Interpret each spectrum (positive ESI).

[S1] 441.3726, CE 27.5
MAJOR (30-100%):
93.070 [C7H9+]	95.086 [C7H11+]	109.101 [C8H13+]	121.101 [C9H13+]	149.096 [C10H13O+]	423.362 [C30H47O+ (H2O lost)]	441.372 [precursor]
MODERATE (10-30%):
67.055 [C5H7+]	79.055 [C6H7+]	81.071 [C6H9+]	105.070 [C8H9+]	107.086 [C8H11+]	123.117 [C9H15+]	135.117 [C10H15+]	149.132 [C11H17+]	163.148 [C12H19+]	205.159 [C14H21O+]	219.210 [C16H27+]
Annotation: Likely formula C30H48O2 ([M+H]+, ion C30H49O2+). Likely class: Prenol lipids. Confidence 0.86.

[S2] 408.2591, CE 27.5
MAJOR (30-100%):
69.071 [C5H9+]	93.070 [C7H9+]	95.086 [C7H11+]	97.065 [C6H9O+]	109.101 [C8H13+]	119.086 [C9H11+]	133.101 [C10H13+]	137.096 [C9H13O+]	155.107 [C9H15O2+]	175.148 [C13H19+]	193.159 [C13H21O+]	211.133 [C12H19O3+ (C7H19NO5 lost)]	211.169 [C13H23O2+ (C6H15NO6 lost)]
MODERATE (10-30%):
107.086 [C8H11+]	135.117 [C10H15+]	153.018 [C7H5O4+]	193.122 [C12H17O2+]	229.144 [C12H21O4+ (C7H17NO4 lost)]
Annotation: Likely formula C19H34O8 ([M+NH4]+, ion C19H38NO8+). Confidence 0.99.

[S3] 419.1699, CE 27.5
MAJOR (30-100%):
55.019 [C3H3O+]	167.070 [C9H11O3+]	177.055 [C10H9O3+]	181.049 [C9H9O4+]	191.070 [C11H11O3+]	209.081 [C11H13O4+]
MODERATE (10-30%):
103.055 [C8H7+]	105.070 [C8H9+]	107.049 [C7H7O+]	123.044 [C7H7O2+]	131.049 [C9H7O+]	148.052 [C9H8O2+•]	149.060 [C9H9O2+]	161.060 [C10H9O2+]	163.075 [C10H11O2+]	249.112 [C14H17O4+ (C8H10O4 lost)]	369.133 [C21H21O6+ (CH6O2 lost)]	401.159 [C22H25O7+ (H2O lost)]
Annotation: Ion formula C22H27O8+; adduct and structure open. Confidence 1.00.
Candidates, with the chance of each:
  syringaresinol, COc1cc(C2OCC3C(c4cc(OC)c(O)c(OC)c4)OCC23)cc(OC)c1O as [M+H]+, p=0.14
  COc1cc(C(O)C(CO)Oc2c(OC)cc(C=CCO)cc2OC)cc(OC)c1O as [M+H-H2O]+, p=0.04
  COc1cc(C2OC(c3cc(OC)c(O)c(OC)c3)C(CO)C2CO)cc(OC)c1O as [M+H-H2O]+, p=0.04
  other, p=0.78

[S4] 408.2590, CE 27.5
MAJOR (30-100%):
99.044 [C5H7O2+]	211.169 [C13H23O2+ (C6H15NO6 lost)]
MODERATE (10-30%):
71.050 [C4H7O+]	135.117 [C10H15+]
MINOR (0-10%):
69.071 [C5H9+]	85.029 [C4H5O2+]	93.070	95.086 [C7H11+]	107.086 [C8H11+]	109.101 [C8H13+]	113.096 [C7H13O+]	115.076	119.085	133.101	175.148 [C13H19+]	193.159 [C13H21O+]
Annotation: Likely formula C19H34O8 ([M+NH4]+, ion C19H38NO8+). Confidence 0.98.

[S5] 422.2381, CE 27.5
MAJOR (30-100%):
107.086 [C8H11+]	123.081 [C8H11O+]	207.138 [C13H19O2+]	225.148 [C13H21O3+ (C6H15NO6 lost)]
MODERATE (10-30%):
105.070 [C8H9+]	121.101 [C9H13+]	125.096 [C8H13O+]	149.096 [C10H13O+]	151.075 [C9H11O2+]	161.132 [C12H17+]	165.128 [C11H17O+]	243.159 [C13H23O4+ (C6H13NO5 lost)]	300.026	333.006
MINOR (0-10%):
85.029 [C4H5O2+]	99.044 [C5H7O2+]	119.086 [C9H11+]	189.127 [C13H17O+]
Annotation: Likely formula C19H32O9 ([M+NH4]+, ion C19H36NO9+). Confidence 0.97.

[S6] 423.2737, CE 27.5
MAJOR (30-100%):
67.055 [C5H7+]	81.070 [C6H9+]	93.070 [C7H9+]	109.101 [C8H13+]	423.274 [precursor]
MODERATE (10-30%):
55.055 [C4H7+]	69.071 [C5H9+]	79.055 [C6H7+]	83.086 [C6H11+]	91.055 [C7H7+]	95.086 [C7H11+]	107.086 [C8H11+]	149.132 [C11H17+]	173.117 [C9H17O3+]	195.138 [C12H19O2+]
MINOR (0-10%):
121.101 [C9H13+]	133.101 [C10H13+]	159.117 [C12H15+]
Annotation: Ion formula C24H39O6+; adduct and structure open. Confidence 0.99.

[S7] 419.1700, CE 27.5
MAJOR (30-100%):
55.019 [C3H3O+]	123.044 [C7H7O2+]	167.070 [C9H11O3+]	177.055 [C10H9O3+]	181.049 [C9H9O4+]	191.070 [C11H11O3+]	209.081 [C11H13O4+]
MODERATE (10-30%):
103.055 [C8H7+]	105.070 [C8H9+]	107.049 [C7H7O+]	131.049 [C9H7O+]	133.065 [C9H9O+]	149.060 [C9H9O2+]	161.060 [C10H9O2+]	205.086 [C12H13O3+]	249.112 [C14H17O4+ (C8H10O4 lost)]	401.159 [C22H25O7+ (H2O lost)]	419.169 [precursor]
Annotation: Ion formula C22H27O8+; adduct and structure open. Confidence 1.00.
Candidates, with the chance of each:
  syringaresinol, COc1cc(C2OCC3C(c4cc(OC)c(O)c(OC)c4)OCC23)cc(OC)c1O as [M+H]+, p=0.14
  COc1cc(C(O)C(CO)Oc2c(OC)cc(C=CCO)cc2OC)cc(OC)c1O as [M+H-H2O]+, p=0.04
  COc1cc(C2OC(c3cc(OC)c(O)c(OC)c3)C(CO)C2CO)cc(OC)c1O as [M+H-H2O]+, p=0.04
  other, p=0.78

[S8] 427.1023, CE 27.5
MAJOR (30-100%):
123.044 [C7H7O2+]	139.039 [C7H7O3+]	191.034 [C10H7O4+]	275.055 [C14H11O6+ (C8H8O3 lost)]	287.055 [C15H11O6+ (C7H8O3 lost)]	409.092 [C22H17O8+ (H2O lost)]
MODERATE (10-30%):
135.044 [C8H7O2+]	163.039 [C9H7O3+]	167.034 [C8H7O4+]	203.034 [C11H7O4+]	229.049 [C13H9O4+ (C9H10O5 lost)]	233.044 [C12H9O5+ (C10H10O4 lost)]	245.044 [C13H9O5+ (C9H10O4 lost)]	247.060 [C13H11O5+ (C9H8O4 lost)]	257.045 [C14H9O5+ (C8H10O4 lost)]	265.069	283.060 [C16H11O5+ (C6H8O4 lost)]	301.071 [C16H13O6+ (C6H6O3 lost)]
Annotation: Ion formula C22H19O9+; adduct and structure open. Confidence 1.00.

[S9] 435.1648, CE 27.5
MAJOR (30-100%):
121.065 [C8H9O+]	147.044 [C9H7O2+]	149.060 [C9H9O2+]	153.018 [C7H5O4+]	181.050 [C9H9O4+]	209.081 [C11H13O4+]	273.076 [C15H13O5+ (C7H14O4 lost)]
MODERATE (10-30%):
85.029 [C4H5O2+]	91.055 [C7H7+]	106.042 [C7H6O+•]	107.050 [C7H7O+]	121.029 [C7H5O2+]	123.044 [C7H7O2+]	167.070 [C9H11O3+]	177.055 [C10H9O3+]	181.085 [C10H13O3+]	233.081 [C13H13O4+]	417.154 [C22H25O8+ (H2O lost)]
Annotation: Likely formula C22H26O9 ([M+H]+, ion C22H27O9+). Confidence 0.82.
Candidates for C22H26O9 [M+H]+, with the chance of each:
  Ciwujiatone, COc1cc(C(=O)C2COC(c3cc(OC)c(O)c(OC)c3)C2CO)cc(OC)c1O, p=0.30
  COc1cc(C(O)C(CO)Oc2c(OC)cc(C=CC=O)cc2OC)cc(OC)c1O (in silico), p=0.03
  other, p=0.67

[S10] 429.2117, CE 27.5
MAJOR (30-100%):
81.034 [C5H5O+]	97.029 [C5H5O2+]	193.122 [C12H17O2+]	211.133 [C12H19O3+]	429.213 [precursor]
MODERATE (10-30%):
55.055 [C4H7+]	67.055 [C5H7+]	69.034 [C4H5O+]	79.055 [C6H7+]	81.071 [C6H9+]	83.050 [C5H7O+]	83.086 [C6H11+]	85.029 [C4H5O2+]	95.050 [C6H7O+]	105.070 [C8H9+]	109.029 [C6H5O2+]	127.039 [C6H7O3+]	175.112 [C12H15O+]
Annotation: Ion formula C21H33O9+; adduct and structure open. Confidence 0.99.

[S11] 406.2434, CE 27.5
MAJOR (30-100%):
209.154 [C13H21O2+ (C6H15NO6 lost)]
MODERATE (10-30%):
55.055 [C4H7+]	83.050 [C5H7O+]	83.086 [C6H11+]	151.112 [C10H15O+]	167.143 [C11H19O+]
MINOR (0-10%):
81.071	93.070	107.086 [C8H11+]	109.101 [C8H13+]	111.081	121.101	123.117	125.096	133.101	191.143 [C13H19O+]	210.157
Annotation: Likely formula C19H32O8 ([M+NH4]+, ion C19H36NO8+). Confidence 0.99.

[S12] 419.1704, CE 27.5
MAJOR (30-100%):
55.019 [C3H3O+]	167.070 [C9H11O3+]	177.055 [C10H9O3+]	181.050 [C9H9O4+]	209.081 [C11H13O4+]
MODERATE (10-30%):
103.055 [C8H7+]	105.070 [C8H9+]	107.050 [C7H7O+]	123.044 [C7H7O2+]	133.065 [C9H9O+]	149.060 [C9H9O2+]	161.060 [C10H9O2+]	191.070 [C11H11O3+]	205.086 [C12H13O3+]	249.112 [C14H17O4+ (C8H10O4 lost)]	369.133 [C21H21O6+ (CH6O2 lost)]	401.159 [C22H25O7+ (H2O lost)]	419.168 [precursor]
Annotation: Ion formula C22H27O8+; adduct and structure open. Confidence 1.00.
Candidates, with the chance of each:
  syringaresinol, COc1cc(C2OCC3C(c4cc(OC)c(O)c(OC)c4)OCC23)cc(OC)c1O as [M+H]+, p=0.14
  COc1cc(C(O)C(CO)Oc2c(OC)cc(C=CCO)cc2OC)cc(OC)c1O as [M+H-H2O]+, p=0.04
  COc1cc(C2OC(c3cc(OC)c(O)c(OC)c3)C(CO)C2CO)cc(OC)c1O as [M+H-H2O]+, p=0.04
  other, p=0.78

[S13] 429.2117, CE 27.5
MAJOR (30-100%):
69.034 [C4H5O+]	81.034 [C5H5O+]	97.029 [C5H5O2+]	193.122 [C12H17O2+]	211.133 [C12H19O3+]	429.212 [precursor]
MODERATE (10-30%):
55.055 [C4H7+]	57.034 [C3H5O+]	67.055 [C5H7+]	81.071 [C6H9+]	83.050 [C5H7O+]	83.086 [C6H11+]	85.029 [C4H5O2+]	91.055 [C7H7+]	95.050 [C6H7O+]	105.070 [C8H9+]	109.029 [C6H5O2+]	119.086 [C9H11+]
Annotation: Ion formula C21H33O9+; adduct and structure open. Confidence 0.99.

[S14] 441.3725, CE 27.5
MAJOR (30-100%):
69.071 [C5H9+]	81.071 [C6H9+]	95.086 [C7H11+]	107.086 [C8H11+]	109.102 [C8H13+]	119.086 [C9H11+]	121.101 [C9H13+]	123.117 [C9H15+]	405.352 [C30H45+ (2 H2O lost)]	423.363 [C30H47O+ (H2O lost)]	441.375 [precursor]
MODERATE (10-30%):
67.055 [C5H7+]	93.070 [C7H9+]	133.101 [C10H13+]	135.117 [C10H15+]	149.133 [C11H17+]	173.132 [C13H17+]	191.179 [C14H23+]
Annotation: Ion formula C30H49O2+; adduct and structure open. Likely class: Prenol lipids. Confidence 1.00.

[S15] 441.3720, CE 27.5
MAJOR (30-100%):
95.086 [C7H11+]	109.102 [C8H13+]	441.373 [precursor]
MODERATE (10-30%):
67.055 [C5H7+]	69.071 [C5H9+]	69.955	81.071 [C6H9+]	93.070 [C7H9+]	107.086 [C8H11+]	121.101 [C9H13+]	123.117 [C9H15+]	135.117 [C10H15+]	149.133 [C11H17+]	205.195 [C15H25+]	423.363 [C30H47O+ (H2O lost)]
MINOR (0-10%):
119.086 [C9H11+]	137.133 [C10H17+]	205.159 [C14H21O+]
Annotation: Ion formula C30H49O2+; adduct and structure open. Confidence 1.00.

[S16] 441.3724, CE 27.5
MAJOR (30-100%):
81.071 [C6H9+]	95.086 [C7H11+]	107.086 [C8H11+]	109.102 [C8H13+]	121.101 [C9H13+]	205.195 [C15H25+]	405.351 [C30H45+ (2 H2O lost)]	423.362 [C30H47O+ (H2O lost)]	441.373 [precursor]
MODERATE (10-30%):
67.055 [C5H7+]	69.071 [C5H9+]	93.070 [C7H9+]	119.086 [C9H11+]	123.117 [C9H15+]	133.101 [C10H13+]	135.117 [C10H15+]	149.096 [C10H13O+]	149.133 [C11H17+]
Annotation: Likely formula C30H48O2 ([M+H]+, ion C30H49O2+). Confidence 0.82.
Candidates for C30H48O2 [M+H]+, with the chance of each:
  allobetulone, CC1(C)CCC23CCC4(C)C(CCC5C6(C)CCC(=O)C(C)(C)C6CCC54C)C2C1OC3, p=0.08
  Canophyllal, CC1C(=O)CCC2C1(C)CCC1C2(C)CCC2(C)C3CC(C)(C)CCC3(C=O)CCC12C, p=0.06
  other, p=0.86

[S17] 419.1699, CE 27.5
MAJOR (30-100%):
55.019 [C3H3O+]	123.044 [C7H7O2+]	167.070 [C9H11O3+]	177.055 [C10H9O3+]	181.049 [C9H9O4+]	191.070 [C11H11O3+]	209.081 [C11H13O4+]
MODERATE (10-30%):
95.050 [C6H7O+]	105.070 [C8H9+]	107.049 [C7H7O+]	147.044 [C9H7O2+]	149.060 [C9H9O2+]	161.060 [C10H9O2+]	205.086 [C12H13O3+]	249.112 [C14H17O4+ (C8H10O4 lost)]	325.070	401.160 [C22H25O7+ (H2O lost)]	419.168 [precursor]
Annotation: Ion formula C22H27O8+; adduct and structure open. Confidence 1.00.
Candidates, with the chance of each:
  syringaresinol, COc1cc(C2OCC3C(c4cc(OC)c(O)c(OC)c4)OCC23)cc(OC)c1O as [M+H]+, p=0.14
  COc1cc(C(O)C(CO)Oc2c(OC)cc(C=CCO)cc2OC)cc(OC)c1O as [M+H-H2O]+, p=0.04
  COc1cc(C2OC(c3cc(OC)c(O)c(OC)c3)C(CO)C2CO)cc(OC)c1O as [M+H-H2O]+, p=0.04
  other, p=0.78

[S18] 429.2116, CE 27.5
MAJOR (30-100%):
69.034 [C4H5O+]	81.034 [C5H5O+]	97.029 [C5H5O2+]	193.122 [C12H17O2+]	211.133 [C12H19O3+]	429.212 [precursor]
MODERATE (10-30%):
57.034 [C3H5O+]	67.055 [C5H7+]	79.055 [C6H7+]	81.071 [C6H9+]	83.050 [C5H7O+]	83.086 [C6H11+]	85.029 [C4H5O2+]	91.055 [C7H7+]	95.050 [C6H7O+]	127.039 [C6H7O3+]	147.117 [C11H15+]	175.112 [C12H15O+]
Annotation: Ion formula C21H33O9+; adduct and structure open. Confidence 0.99.

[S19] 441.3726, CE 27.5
MAJOR (30-100%):
69.071 [C5H9+]	81.071 [C6H9+]	93.070 [C7H9+]	95.086 [C7H11+]	107.086 [C8H11+]	109.102 [C8H13+]	119.086 [C9H11+]	121.101 [C9H13+]	123.117 [C9H15+]	133.101 [C10H13+]	135.117 [C10H15+]	423.364 [C30H47O+ (H2O lost)]	441.375 [precursor]
MODERATE (10-30%):
67.055 [C5H7+]	105.070 [C8H9+]	149.132 [C11H17+]	187.148 [C14H19+]	405.351 [C30H45+ (2 H2O lost)]
Annotation: Ion formula C30H49O2+; adduct and structure open. Likely class: Prenol lipids. Confidence 1.00.
Candidates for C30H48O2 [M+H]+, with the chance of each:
  allobetulone, CC1(C)CCC23CCC4(C)C(CCC5C6(C)CCC(=O)C(C)(C)C6CCC54C)C2C1OC3, p=0.08
  Betulinaldehyde, C=C(C)C1CCC2(C=O)CCC3(C)C(CCC4C5(C)CCC(O)C(C)(C)C5CCC43C)C12, p=0.04
  CC1(C)CCC23CCC4(C)C(CCC5C6(C)C(=O)CCC(C)(C)C6CCC54C)C2C1OC3, p=0.04
  C=C(C=O)C1CCC2(C)CCC3(C)C(CCC4C5(C)CCC(O)C(C)(C)C5CCC43C)C12, p=0.03
  other, p=0.81

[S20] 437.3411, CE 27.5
MAJOR (30-100%):
95.086 [C7H11+]	109.102 [C8H13+]	231.138 [C15H19O2+]	419.331 [C30H43O+ (H2O lost)]	437.342 [precursor]
MODERATE (10-30%):
69.071 [C5H9+]	81.070 [C6H9+]	93.070 [C7H9+]	105.070 [C8H9+]	107.086 [C8H11+]	119.086 [C9H11+]	121.101 [C9H13+]	123.117 [C9H15+]	133.101 [C10H13+]	135.080 [C9H11O+]	147.117 [C11H15+]	161.096 [C11H13O+]	215.143 [C15H19O+]
Annotation: Ion formula C30H45O2+; adduct and structure open. Confidence 0.99.

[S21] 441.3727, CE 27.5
MAJOR (30-100%):
81.070 [C6H9+]	95.086 [C7H11+]	107.086 [C8H11+]	109.102 [C8H13+]	441.373 [precursor]
MODERATE (10-30%):
67.055 [C5H7+]	69.071 [C5H9+]	93.070 [C7H9+]	105.070 [C8H9+]	119.086 [C9H11+]	121.101 [C9H13+]	123.117 [C9H15+]	133.101 [C10H13+]	135.117 [C10H15+]	137.132 [C10H17+]	149.132 [C11H17+]	205.195 [C15H25+]	245.226 [C18H29+ (C12H20O2 lost)]
Annotation: Ion formula C30H49O2+; adduct and structure open. Confidence 1.00.

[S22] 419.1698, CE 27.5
MAJOR (30-100%):
193.086 [C11H13O3+]
MODERATE (10-30%):
105.070 [C8H9+]	118.041 [C8H6O+•]	133.065 [C9H9O+]	165.091 [C10H13O2+]	167.071 [C9H11O3+]	181.049 [C9H9O4+]
MINOR (0-10%):
55.019 [C3H3O+]	79.055 [C6H7+]	81.070 [C6H9+]	91.055 [C7H7+]	93.070 [C7H9+]	95.086 [C7H11+]	103.054 [C8H7+]	124.052	150.068	209.080 [C11H13O4+]	225.075
Annotation: Ion formula C22H27O8+; adduct and structure open. Confidence 0.99.

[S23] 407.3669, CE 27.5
MAJOR (30-100%):
69.071 [C5H9+]	95.086 [C7H11+]	109.102 [C8H13+]	145.101 [C11H13+]	159.117 [C12H15+]	255.211 [C19H27+ (C11H20 lost)]	407.367 [precursor]
MODERATE (10-30%):
55.055 [C4H7+]	67.055 [C5H7+]	81.071 [C6H9+]	105.070 [C8H9+]	107.086 [C8H11+]	119.086 [C9H11+]	121.101 [C9H13+]	123.117 [C9H15+]	131.085 [C10H11+]	133.101 [C10H13+]	269.226 [C20H29+ (C10H18 lost)]
Annotation: Ion formula C30H47+; adduct and structure open. Confidence 0.97.

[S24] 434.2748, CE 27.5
MAJOR (30-100%):
71.050 [C4H7O+]	81.071 [C6H9+]	105.070 [C8H9+]	121.029 [C7H5O2+]	133.101 [C10H13+]	143.107 [C8H15O2+]	153.018 [C7H5O4+]	167.143 [C11H19O+]	219.174 [C15H23O+]
MODERATE (10-30%):
85.029 [C4H5O2+]	91.055 [C7H7+]	93.070 [C7H9+]	95.086 [C7H11+]	107.086 [C8H11+]	125.096 [C8H13O+]	137.060 [C8H9O2+]	181.049 [C9H9O4+]	237.185 [C15H25O2+ (C6H15NO6 lost)]
Annotation: Likely formula C21H36O8 ([M+NH4]+, ion C21H40NO8+). Confidence 0.95.

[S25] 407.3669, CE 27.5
MAJOR (30-100%):
69.071 [C5H9+]	81.070 [C6H9+]	95.086 [C7H11+]	107.086 [C8H11+]	109.101 [C8H13+]	119.086 [C9H11+]	121.101 [C9H13+]	407.367 [precursor]
MODERATE (10-30%):
67.055 [C5H7+]	83.086 [C6H11+]	93.070 [C7H9+]	105.070 [C8H9+]	123.117 [C9H15+]	135.117 [C10H15+]	145.101 [C11H13+]	147.117 [C11H15+]	159.117 [C12H15+]	173.132 [C13H17+]
Annotation: Ion formula C30H47+; adduct and structure open. Confidence 0.97.

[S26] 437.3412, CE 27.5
MAJOR (30-100%):
95.086 [C7H11+]	109.102 [C8H13+]	437.342 [precursor]
MODERATE (10-30%):
69.071 [C5H9+]	81.071 [C6H9+]	93.070 [C7H9+]	107.086 [C8H11+]	119.086 [C9H11+]	121.101 [C9H13+]	133.101 [C10H13+]	145.101 [C11H13+]	171.117 [C13H15+]	173.133 [C13H17+]	187.148 [C14H19+]	191.179 [C14H23+]	203.179 [C15H23+]	233.154 [C15H21O2+]	419.331 [C30H43O+ (H2O lost)]
Annotation: Ion formula C30H45O2+; adduct and structure open. Confidence 1.00.

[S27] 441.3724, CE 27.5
MAJOR (30-100%):
69.071 [C5H9+]	81.071 [C6H9+]	93.070 [C7H9+]	95.086 [C7H11+]	107.086 [C8H11+]	109.101 [C8H13+]	119.086 [C9H11+]	121.101 [C9H13+]	123.117 [C9H15+]	133.101 [C10H13+]	405.351 [C30H45+ (2 H2O lost)]	423.362 [C30H47O+ (H2O lost)]	441.373 [precursor]
MODERATE (10-30%):
67.055 [C5H7+]	105.070 [C8H9+]	135.117 [C10H15+]	149.133 [C11H17+]	159.117 [C12H15+]
Annotation: Likely formula C30H48O2 ([M+H]+, ion C30H49O2+). Likely class: Prenol lipids. Confidence 0.82.
Candidates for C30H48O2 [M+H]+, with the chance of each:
  allobetulone, CC1(C)CCC23CCC4(C)C(CCC5C6(C)CCC(=O)C(C)(C)C6CCC54C)C2C1OC3, p=0.08
  Canophyllal, CC1C(=O)CCC2C1(C)CCC1C2(C)CCC2(C)C3CC(C)(C)CCC3(C=O)CCC12C, p=0.06
  other, p=0.86

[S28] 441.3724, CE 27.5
MAJOR (30-100%):
441.373 [precursor]
MODERATE (10-30%):
95.086 [C7H11+]
MINOR (0-10%):
69.071 [C5H9+]	81.071 [C6H9+]	93.070 [C7H9+]	107.086 [C8H11+]	109.102 [C8H13+]	119.086 [C9H11+]	121.101 [C9H13+]	123.117 [C9H15+]	133.101 [C10H13+]	135.117 [C10H15+]	149.096 [C10H13O+]	177.164 [C13H21+]	189.163 [C14H21+]	191.179 [C14H23+]	233.190 [C16H25O+]	287.237 [C20H31O+ (C10H18O lost)]
Annotation: Ion formula C30H49O2+; adduct and structure open. Confidence 1.00.

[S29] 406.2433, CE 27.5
MAJOR (30-100%):
81.071 [C6H9+]	107.086 [C8H11+]	179.143 [C12H19O+]	191.143 [C13H19O+]	209.154 [C13H21O2+ (C6H15NO6 lost)]
MODERATE (10-30%):
79.055 [C6H7+]	85.029 [C4H5O2+]	93.070 [C7H9+]	95.086 [C7H11+]	121.101 [C9H13+]	161.132 [C12H17+]	163.148 [C12H19+]	193.159 [C13H21O+]
MINOR (0-10%):
97.065 [C6H9O+]	105.070 [C8H9+]	119.086 [C9H11+]	135.117 [C10H15+]	173.133 [C13H17+]
Annotation: Likely formula C19H32O8 ([M+NH4]+, ion C19H36NO8+). Confidence 1.00.

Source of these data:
Study organism: Vernicia fordii
Acquired on: Q Exactive
Project: Reference metabolome of Vernicia fordii, several tissues, redundant spectra removed
